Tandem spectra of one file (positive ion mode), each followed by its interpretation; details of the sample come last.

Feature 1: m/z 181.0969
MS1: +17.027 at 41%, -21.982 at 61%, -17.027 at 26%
181.0971 <100>(C9H13N2O2+ precursor) 153.1022 <19>(C8H13N2O+) 136.0870 <15> 125.0712 <12>(C6H9N2O+) 110.0714 <10> 70.0659 <10>(C4H8N+) 109.0765 <9>(C6H9N2+) 95.0608 <8>(C5H7N2+) 136.0757 <7>(C8H10NO+) 120.0811 <5>(C8H10N+)
Annotation: Composition C9H13N2O2+; not identified further. Retention time: 153 s. CE 35.

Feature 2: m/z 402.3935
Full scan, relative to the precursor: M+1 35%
402.3939 <100>(C24H52NO3+ precursor) 340.3571 <54>(C22H46NO+) 129.0183 <12> 70.0658 <10>(C4H8N+) 88.0762 <10>(C4H10NO+) 102.0917 <8>(C5H12NO+) 202.1072 <8> 341.3614 <7> 123.1170 <5>(C9H15+) 185.0810 <5>
Annotation: C24H52NO3+; most likely C24H51NO3 as [M+H]+. No structure assigned. Retention time: 151 s. CE 35.
Possible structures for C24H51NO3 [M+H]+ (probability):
  2-[2-(2-hydroxyethoxy)ethyl-octadecylamino]ethanol, CCCCCCCCCCCCCCCCCCN(CCO)CCOCCO (0.29)
  other (0.71)

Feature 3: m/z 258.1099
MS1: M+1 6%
104.1074 <100>(C5H14NO+) 258.1101 <18>(C8H21NO6P+ precursor) 125.0000 <16>(C2H6O4P+) 184.0733 <15>(C5H15NO4P+) 86.0970 <9>(C5H12N+) 97.1017 <5> 84.0450 <4>
Annotation: Neutral formula C8H20NO6P ([M+H]+); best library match Glycero-3-phosphocholine, SMILES C[N+](C)(C)CCOP(=O)([O-])OCC(O)CO. (Lipids and lipid-like molecules > Glycerophospholipids). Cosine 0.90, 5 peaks. Retention time: 153 s. CE 35.

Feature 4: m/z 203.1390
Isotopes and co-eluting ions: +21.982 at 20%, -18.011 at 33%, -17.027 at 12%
70.0658 <100>(C4H8N+) 86.0970 <91>(C5H12N+) 132.1021 <14>(C6H14NO2+) 158.1177 <10>(C8H16NO2+) 130.0500 <9>(C5H8NO3+) 116.0709 <9>(C5H10NO2+) 84.0450 <9>(C4H6NO+) 170.0447 <8> 85.0289 <7>(C4H5O2+) 126.0552 <7>(C6H8NO2+)
Annotation: Composition C9H19N2O3+; not identified further. Class: Carboxylic acids and derivatives. Retention time: 147 s. CE 35.

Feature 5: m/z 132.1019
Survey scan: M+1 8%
86.0970 <100>(C5H12N+)
Annotation: Composition C6H14NO2+; not identified further. Class: Carboxylic acids and derivatives. Retention time: 149 s. CE 35.

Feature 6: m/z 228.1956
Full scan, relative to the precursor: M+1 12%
95.0860 <100>(C7H11+) 181.0972 <92> 70.0658 <81>(C4H8N+) 109.1015 <65>(C8H13+) 175.1482 <64>(C13H19+) 81.0705 <39>(C6H9+) 83.0861 <33>(C6H11+) 116.0709 <33>(C5H10NO2+) 110.0716 <31> 67.0549 <28>(C5H7+)
Annotation: Composition C13H26NO2+; not identified further. Retention time: 156 s. CE 35.

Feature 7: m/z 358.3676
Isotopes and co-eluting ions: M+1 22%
358.3677 <100>(C22H48NO2+ precursor) 340.3574 <7>(C22H46NO+) 88.0762 <6> 106.0866 <5> 70.0658 <5> 57.0707 <4>(C4H9+) 102.0918 <4> 71.0862 <3>(C5H11+) 95.0860 <2>(C7H11+) 341.3049 <2>
Annotation: Composition C22H48NO2+; not identified further. Retention time: 156 s. CE 35.

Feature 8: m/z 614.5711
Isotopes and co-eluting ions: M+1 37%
341.3048 <100>(C21H41O3+) 313.2734 <95> 579.5345 <95>(C37H71O4+) 57.0706 <65>(C4H9+) 71.0862 <59>(C5H11+) 95.0860 <51>(C7H11+) 85.1017 <40>(C6H13+) 81.0705 <31>(C6H9+) 109.1015 <29>(C8H13+) 83.0861 <26>(C6H11+)
Annotation: Composition C37H76NO5+; not identified further. Class: Glycerolipids. Retention time: 150 s. CE 35.

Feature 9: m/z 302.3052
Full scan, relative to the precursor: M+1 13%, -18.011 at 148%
302.3052 <100>(C18H40NO2+ precursor) 102.0917 <15> 284.2947 <8>(C18H38NO+) 88.0762 <6> 70.0658 <5> 106.0866 <5> 123.1171 <5>(C9H15+) 202.1075 <2> 86.0970 <2> 81.0705 <2>(C6H9+)
Annotation: Composition C18H40NO2+; not identified further. Retention time: 146 s. CE 35.

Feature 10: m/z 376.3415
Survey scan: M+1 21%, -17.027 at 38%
341.3049 <100>(C21H41O3+) 57.0707 <47>(C4H9+) 71.0862 <45>(C5H11+) 95.0860 <42>(C7H11+) 267.2683 <33>(C18H35O+) 70.0658 <32> 85.1017 <30>(C6H13+) 81.0705 <27>(C6H9+) 109.1015 <25>(C8H13+) 97.1016 <25>(C7H13+)
Annotation: Composition C21H46NO4+; not identified further. Class: Glycerolipids. Retention time: 142 s. CE 35.

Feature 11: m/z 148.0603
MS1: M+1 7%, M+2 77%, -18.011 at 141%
84.0450 <100>(C4H6NO+) 102.0554 <37>(C4H8NO2+) 130.0500 <25>(C5H8NO3+) 121.0286 <11> 148.0605 <7>(C5H10NO4+ precursor) 90.0554 <4>
Annotation: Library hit: glutamic acid; C5H9NO4; [M+H]+; NC(CCC(=O)O)C(=O)O. Compound class: Organic acids and derivatives > Carboxylic acids and derivatives. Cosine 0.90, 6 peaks. Retention time: 156 s. CE 35.

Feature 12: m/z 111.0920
111.0920 <100>(C6H11N2+ precursor) 70.0658 <17>(C4H8N+) 83.0610 <9>(C4H7N2+) 95.0608 <9>(C5H7N2+) 96.0687 <7> 99.1284 <4> 70.0909 <4> 65.0297 <4>
Annotation: Composition C6H11N2+; not identified further. Retention time: 147 s. CE 35.

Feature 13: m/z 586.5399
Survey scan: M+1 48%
313.2735 <100>(C19H37O3+) 70.0658 <61> 551.5035 <54>(C35H67O4+) 95.0860 <37>(C7H11+) 57.0707 <31>(C4H9+) 304.8760 <27> 71.0862 <26>(C5H11+) 247.1109 <22> 155.0816 <19> 85.1018 <19>(C6H13+)
Annotation: Composition C35H72NO5+; not identified further. Class: Glycerolipids. Retention time: 153 s. CE 35.

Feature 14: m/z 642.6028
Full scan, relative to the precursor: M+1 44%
341.3049 <100>(C21H41O3+) 607.5658 <34>(C39H75O4+) 57.0707 <24>(C4H9+) 70.0658 <22> 71.0862 <21>(C5H11+) 95.0861 <19>(C7H11+) 85.1017 <15>(C6H13+) 109.1015 <13>(C8H13+) 81.0705 <12>(C6H9+) 83.0862 <11>(C6H11+)
Annotation: Composition C39H80NO5+; not identified further. Class: Glycerolipids. Retention time: 147 s. CE 35.

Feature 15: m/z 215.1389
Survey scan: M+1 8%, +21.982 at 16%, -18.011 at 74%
70.0658 <100>(C4H8N+) 215.1391 <42>(C10H19N2O3+ precursor) 116.0709 <26>(C5H10NO2+) 72.0815 <12>(C4H10N+) 197.0921 <6> 169.1336 <5>(C9H17N2O+)
Annotation: [M+H]+ of C10H18N2O3. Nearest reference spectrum H-Pro-Val-OH, C(=O)(O)C(NC(=O)C1CCCN1)C(C)C; the fit is partial, so an isomer is as likely. (Carboxylic acids and derivatives). Retention time: 156 s. CE 35.

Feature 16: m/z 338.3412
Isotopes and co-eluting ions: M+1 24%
83.0861 <100>(C6H11+) 69.0706 <97>(C5H9+) 97.1016 <94>(C7H13+) 338.3415 <91>(C22H44NO+ precursor) 95.0860 <61>(C7H11+) 81.0705 <56>(C6H9+) 57.0706 <56>(C4H9+) 135.1169 <53>(C10H15+) 303.3046 <47>(C22H39+) 321.3152 <47>(C22H41O+)
Annotation: Composition C22H44NO+; not identified further. Class: Fatty Acyls. Retention time: 142 s. CE 35.

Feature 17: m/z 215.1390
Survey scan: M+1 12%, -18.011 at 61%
70.0658 <100>(C4H8N+) 215.1390 <44>(C10H19N2O3+ precursor) 116.0709 <29>(C5H10NO2+) 72.0814 <16>(C4H10N+) 197.0921 <9> 127.0868 <7>(C6H11N2O+) 169.1336 <6>(C9H17N2O+) 137.0710 <5>(C7H9N2O+)
Annotation: C10H19N2O3+; most likely C10H18N2O3 as [M+H]+. No structure assigned. Class: Carboxylic acids and derivatives. Retention time: 145 s. CE 35.

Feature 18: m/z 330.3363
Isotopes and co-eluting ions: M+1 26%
330.3364 <100>(C20H44NO2+ precursor) 312.3259 <7>(C20H42NO+) 88.0762 <6>(C4H10NO+) 106.0866 <5>(C4H12NO2+) 70.0658 <3>(C4H8N+) 57.0707 <2>(C4H9+) 102.0918 <2>(C5H12NO+) 71.0863 <2>(C5H11+) 85.1018 <1>(C6H13+) 86.0970 <1>(C5H12N+)
Annotation: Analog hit: 2,2'-(Tetradecylimino)diethanol | CCCCCCCCCCCCCCN(CCO)CCO | [M+H]+ | delta +28.0313 | +C2H4. So [M+H]+ of C20H43NO2. Likely change: C2H4 more (chain two carbons longer, or two methyls). The formula is firmer than the structure. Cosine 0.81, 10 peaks. Retention time: 153 s. CE 35.

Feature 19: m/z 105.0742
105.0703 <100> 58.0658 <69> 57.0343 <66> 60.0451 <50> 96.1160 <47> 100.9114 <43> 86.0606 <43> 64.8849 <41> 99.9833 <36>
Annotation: No confident match or formula. Retention time: 142 s. CE 35.

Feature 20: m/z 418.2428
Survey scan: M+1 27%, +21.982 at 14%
201.1122 <100>(C10H17O4+) 129.0548 <59>(C6H9O3+) 111.0444 <43>(C6H7O2+) 147.0652 <31>(C6H11O4+) 183.1017 <30>(C10H15O3+) 356.3519 <24> 101.0601 <23>(C5H9O2+) 70.0658 <14> 401.2169 <13>(C20H33O8+) 119.0858 <12>(C9H11+)
Annotation: Composition C20H36NO8+; not identified further. Retention time: 152 s. CE 35.

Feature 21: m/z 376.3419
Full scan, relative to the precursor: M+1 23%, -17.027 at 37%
341.3049 <100>(C21H41O3+) 57.0707 <58>(C4H9+) 95.0860 <52>(C7H11+) 71.0862 <46>(C5H11+) 70.0658 <45> 123.1170 <41>(C9H15+) 102.0917 <39> 81.0704 <38>(C6H9+) 313.3293 <38> 85.1017 <32>(C6H13+)
Annotation: Composition C21H46NO4+; not identified further. Class: Glycerolipids. Retention time: 153 s. CE 35.

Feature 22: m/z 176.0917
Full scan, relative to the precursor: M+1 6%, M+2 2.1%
112.0760 <100>(C6H10NO+) 130.0864 <87>(C6H12NO2+) 176.0918 <54>(C7H14NO4+ precursor) 72.0815 <39>(C4H10N+) 158.0812 <36>(C7H12NO3+) 84.0450 <12>(C4H6NO+) 118.0865 <5>(C5H12NO2+) 85.0290 <5>(C4H5O2+) 129.1024 <5> 74.0607 <4>(C3H8NO+)
Annotation: Composition C7H14NO4+; not identified further. Class: Carboxylic acids and derivatives. Retention time: 145 s. CE 35.

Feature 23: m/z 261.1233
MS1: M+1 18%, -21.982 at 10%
261.1234 <100>(C14H17N2O3+ precursor) 136.0758 <99>(C8H10NO+) 84.0814 <91>(C5H10N+) 70.0658 <72>(C4H8N+) 86.0970 <53>(C5H12N+) 107.0495 <30>(C7H7O+) 129.1024 <25>(C6H13N2O+) 147.1129 <25> 120.0810 <25>(C8H10N+) 155.0817 <19>(C7H11N2O2+)
Annotation: Composition C14H17N2O3+; not identified further. Class: Carboxylic acids and derivatives. Retention time: 157 s. CE 35.

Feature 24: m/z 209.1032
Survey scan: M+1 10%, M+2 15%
209.1033 <100>(C9H13N4O2+ precursor) 110.0716 <36>(C5H8N3+) 181.1084 <31>(C8H13N4O+) 136.0870 <27>(C7H10N3+) 166.0612 <17>(C7H8N3O2+) 192.0767 <13>(C9H10N3O2+) 164.0820 <8>(C8H10N3O+) 81.0705 <6>(C6H9+) 95.0860 <5>(C7H11+) 82.0532 <5>
Annotation: Composition C9H13N4O2+; not identified further. Class: Carboxylic acids and derivatives. Retention time: 150 s. CE 35.

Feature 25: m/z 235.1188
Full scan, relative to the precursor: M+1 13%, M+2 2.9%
235.1189 <100>(C11H15N4O2+ precursor) 110.0716 <19>(C5H8N3+) 162.1026 <7>(C9H12N3+) 70.0658 <6>(C4H8N+) 207.1241 <5>(C10H15N4O+) 166.0612 <5>(C7H8N3O2+) 217.1082 <3>(C11H13N4O+) 138.0663 <1>(C6H8N3O+) 82.0530 <1> 190.0975 <1>(C10H12N3O+)
Annotation: [M+H]+ of Cyclo(his-pro) (C11H14N4O2); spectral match. O=C1NC(Cc2cnc[nH]2)C(=O)N2CCCC12. Class: Carboxylic acids and derivatives. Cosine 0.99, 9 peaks. Retention time: 155 s. CE 35.

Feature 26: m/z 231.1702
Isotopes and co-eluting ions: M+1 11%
86.0970 <100>(C5H12N+) 72.0815 <70>(C4H10N+) 70.0658 <42>(C4H8N+) 184.1082 <24> 120.0658 <17>(C4H10NO3+) 84.0450 <14>(C4H6NO+) 159.0766 <13>(C6H11N2O3+) 194.0814 <12> 98.0605 <11>(C5H8NO+) 185.0464 <11>
Annotation: Composition C11H23N2O3+; not identified further. Class: Carboxylic acids and derivatives. Retention time: 146 s. CE 35.
Possible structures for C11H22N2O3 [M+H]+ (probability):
  Leucylvaline, CC(C)CC(N)C(=O)NC(C(=O)O)C(C)C (0.04)
  Valylleucine, CC(C)CC(NC(=O)C(N)C(C)C)C(=O)O (0.04)
  H-Ile-Val-OH, CCC(C)C(N)C(=O)NC(C(=O)O)C(C)C (0.04)
  other (0.88)

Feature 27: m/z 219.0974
72.0814 <100>(C4H10N+) 90.0555 <98>(C3H8NO2+) 84.0450 <82>(C4H6NO+) 86.0969 <67>(C5H12N+) 74.0607 <58>(C3H8NO+) 130.0500 <57>(C5H8NO3+) 156.0655 <49>(C7H10NO3+) 148.0604 <33>(C5H10NO4+) 160.0755 <28> 120.0809 <24>
Annotation: C8H15N2O5+; most likely C8H14N2O5 as [M+H]+. No structure assigned. Class: Carboxylic acids and derivatives. Retention time: 156 s. CE 35.
Possible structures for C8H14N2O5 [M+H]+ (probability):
  CC(NC(=O)CCC(N)C(=O)O)C(=O)O (0.10)
  other (0.90)

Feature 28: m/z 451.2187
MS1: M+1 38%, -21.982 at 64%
217.1183 <100>(C9H17N2O4+) 70.0658 <90>(C4H8N+) 326.1895 <31> 207.1127 <28>(C11H15N2O2+) 120.0809 <20>(C8H10N+) 227.0847 <17> 120.0576 <14>(C8H8O+•) 84.0813 <14>(C5H10N+) 110.0716 <13>(C5H8N3+) 202.1075 <13>(C9H16NO4+)
Annotation: C21H31N4O7+; most likely C21H30N4O7 as [M+H]+. No structure assigned. Class: Polypeptides. Retention time: 142 s. CE 35.
Possible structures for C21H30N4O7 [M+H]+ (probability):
  CC(O)C(NC(=O)C1CCCN1C(=O)C(Cc1ccccc1)NC(=O)C(N)CO)C(=O)O (in silico) (0.22)
  other (0.78)

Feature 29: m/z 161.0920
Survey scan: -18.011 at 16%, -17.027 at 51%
90.0555 <100>(C3H8NO2+) 102.0554 <89>(C4H8NO2+) 72.0815 <73>(C4H10N+) 120.0658 <71>(C4H10NO3+) 74.0607 <62>(C3H8NO+) 144.0655 <56>(C6H10NO3+) 116.0709 <47>(C5H10NO2+) 98.0605 <47>(C5H8NO+) 161.0916 <35>(C6H13N2O3+ precursor) 115.0869 <30>(C5H11N2O+)
Annotation: Composition C6H13N2O3+; not identified further. Class: Carboxylic acids and derivatives. Retention time: 149 s. CE 35.

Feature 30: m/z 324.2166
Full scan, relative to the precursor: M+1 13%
149.0233 <100>(C8H5O3+) 202.1076 <65>(C9H16NO4+) 123.1171 <54>(C9H15+) 304.8785 <41> 81.0706 <37>(C6H9+) 84.0814 <35> 145.0497 <33>(C6H9O4+) 70.0659 <33> 102.0919 <32> 143.0942 <27>
Annotation: Composition C18H30NO4+; not identified further. Retention time: 149 s. CE 35.

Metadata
Species: Bacteroides thetaiotaomicron
Instrument: Thermo Q-Exactive HF
This injection: treatment: 13C-labelled inulin tracer; strain: ATCC 29148; time: 24 h; method: HILIC-HRMS; material: microbial cells
Dataset: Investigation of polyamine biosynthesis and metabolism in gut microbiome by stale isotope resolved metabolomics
